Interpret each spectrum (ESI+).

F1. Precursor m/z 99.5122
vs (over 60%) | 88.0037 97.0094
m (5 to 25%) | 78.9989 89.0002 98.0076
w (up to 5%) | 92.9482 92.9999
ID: No annotation. Observed at 475 s.

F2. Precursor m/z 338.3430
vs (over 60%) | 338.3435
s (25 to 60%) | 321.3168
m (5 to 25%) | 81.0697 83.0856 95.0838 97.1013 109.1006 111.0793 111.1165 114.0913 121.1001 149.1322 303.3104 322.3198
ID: Likely formula C22H43NO ([M+H]+, ion C22H44NO+). Likely class: Fatty Acyls. Observed at 488 s.
Fragment ions: 81.0697 C6H9+ | 83.0856 C6H11+ | 97.1013 C7H13+ | 109.1006 C8H13+ | 111.1165 C8H15+ | 114.0913 C6H12NO+ | 149.1322 C11H17+ loss of C11H27NO | 321.3168 C22H41O+ loss of NH3 | 338.3435 C22H44NO+ precursor

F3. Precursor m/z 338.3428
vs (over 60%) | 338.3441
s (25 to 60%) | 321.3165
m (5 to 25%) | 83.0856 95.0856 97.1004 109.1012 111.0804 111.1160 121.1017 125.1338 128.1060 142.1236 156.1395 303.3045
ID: Likely formula C22H43NO ([M+H]+, ion C22H44NO+). Likely class: Fatty Acyls. Observed at 489 s.
Fragment ions: 83.0856 C6H11+ | 95.0856 C7H11+ | 97.1004 C7H13+ | 109.1012 C8H13+ | 111.0804 C7H11O+ | 111.1160 C8H15+ | 121.1017 C9H13+ | 142.1236 C8H16NO+ loss of C14H28 | 303.3045 C22H39+ loss of H2O + NH3 | 321.3165 C22H41O+ loss of NH3 | 338.3441 C22H44NO+ precursor

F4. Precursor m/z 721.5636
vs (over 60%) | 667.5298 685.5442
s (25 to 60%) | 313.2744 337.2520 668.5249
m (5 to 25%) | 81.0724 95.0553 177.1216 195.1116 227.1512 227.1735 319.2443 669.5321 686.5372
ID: The ion is C43H77O8+. Observed at 508 s.
Fragment ions: 313.2744 C19H37O3+ | 337.2520 C24H33O+ | 667.5298 C43H71O5+ loss of 3 H2O | 668.5249 C39H72O8+• | 685.5442 C43H73O6+ loss of 2 H2O

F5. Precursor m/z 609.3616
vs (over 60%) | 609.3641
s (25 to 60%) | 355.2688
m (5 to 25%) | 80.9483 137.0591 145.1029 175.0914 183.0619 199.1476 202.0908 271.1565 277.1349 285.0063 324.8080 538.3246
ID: Unassigned. Observed at 527 s.

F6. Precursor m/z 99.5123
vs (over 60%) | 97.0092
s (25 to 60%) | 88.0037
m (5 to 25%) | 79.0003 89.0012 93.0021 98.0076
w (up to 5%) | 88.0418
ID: Unassigned. Observed at 540 s.

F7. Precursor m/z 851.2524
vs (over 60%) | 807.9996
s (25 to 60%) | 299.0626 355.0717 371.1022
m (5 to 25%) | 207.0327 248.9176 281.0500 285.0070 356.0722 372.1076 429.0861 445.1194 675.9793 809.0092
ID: Not annotated. Observed at 569 s.

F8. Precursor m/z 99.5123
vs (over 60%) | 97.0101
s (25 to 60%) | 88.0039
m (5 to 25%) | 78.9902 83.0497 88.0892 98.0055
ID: Unassigned. Observed at 571 s.

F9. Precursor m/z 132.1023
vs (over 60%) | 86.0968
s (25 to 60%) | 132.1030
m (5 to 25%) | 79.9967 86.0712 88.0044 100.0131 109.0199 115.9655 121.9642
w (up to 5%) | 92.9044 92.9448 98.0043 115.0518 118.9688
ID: Likely formula C6H13NO2 ([M+H]+, ion C6H14NO2+). Likely class: Carboxylic acids and derivatives. Observed at 588 s.
Candidates for C6H13NO2 [M+H]+, with the chance of each: 0.49 Leucine, CC(C)CC(N)C(=O)O | 0.07 Isoleucine, CCC(C)C(N)C(=O)O | 0.44 something else
Fragment ions: 86.0968 C5H12N+ loss of CH2O2 | 132.1030 C6H14NO2+ precursor

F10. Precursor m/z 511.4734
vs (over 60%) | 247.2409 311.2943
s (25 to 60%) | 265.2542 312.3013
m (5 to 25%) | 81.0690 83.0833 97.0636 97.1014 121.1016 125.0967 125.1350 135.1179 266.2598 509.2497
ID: The ion is C32H63O4+. Likely class: Fatty Acyls. Observed at 589 s.
Fragment ions: 81.0690 C6H9+ | 97.1014 C7H13+ | 121.1016 C9H13+ | 125.0967 C8H13O+ | 135.1179 C10H15+ | 265.2542 C18H33O+ | 311.2943 C20H39O2+

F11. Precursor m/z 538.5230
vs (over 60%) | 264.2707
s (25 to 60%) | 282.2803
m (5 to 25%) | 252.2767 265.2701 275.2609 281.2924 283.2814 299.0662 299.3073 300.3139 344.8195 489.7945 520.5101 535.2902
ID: Head-group and chain ions give ceramide: Cer 18:1;O2/16:0, C34H67NO3, [M+H]+. Double-bond positions are not determined. Observed at 590 s.
Fragment ions: 282.2803 C18H36NO+ | 520.5101 C34H66NO2+ loss of H2O

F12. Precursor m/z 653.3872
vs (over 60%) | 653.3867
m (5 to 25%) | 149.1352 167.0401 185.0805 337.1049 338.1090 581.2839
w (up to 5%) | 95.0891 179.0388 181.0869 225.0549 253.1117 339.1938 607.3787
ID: Not annotated. Observed at 590 s.

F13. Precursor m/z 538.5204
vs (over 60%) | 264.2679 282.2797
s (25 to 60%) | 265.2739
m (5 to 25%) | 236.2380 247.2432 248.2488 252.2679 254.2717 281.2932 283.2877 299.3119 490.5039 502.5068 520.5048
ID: Fragments are those of a ceramide. Mass fits Cer 18:1;O2/16:0, C34H67NO3, as [M+H]+. Observed at 593 s.
Fragment ions: 236.2380 C16H30N+ | 247.2432 C18H31+ | 252.2679 C17H34N+ | 264.2679 C18H34N+ | 282.2797 C18H36NO+

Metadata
Organism or sample type: Homo sapiens
Acquired on: maXis
Sample: recent antibiotic use: <1 week; extract: ethanol extraction; clinical group: rotavirus vaccine non-responder; material: stool
Project: CMI - UVA Fecal Metabolomics 10.11.2018
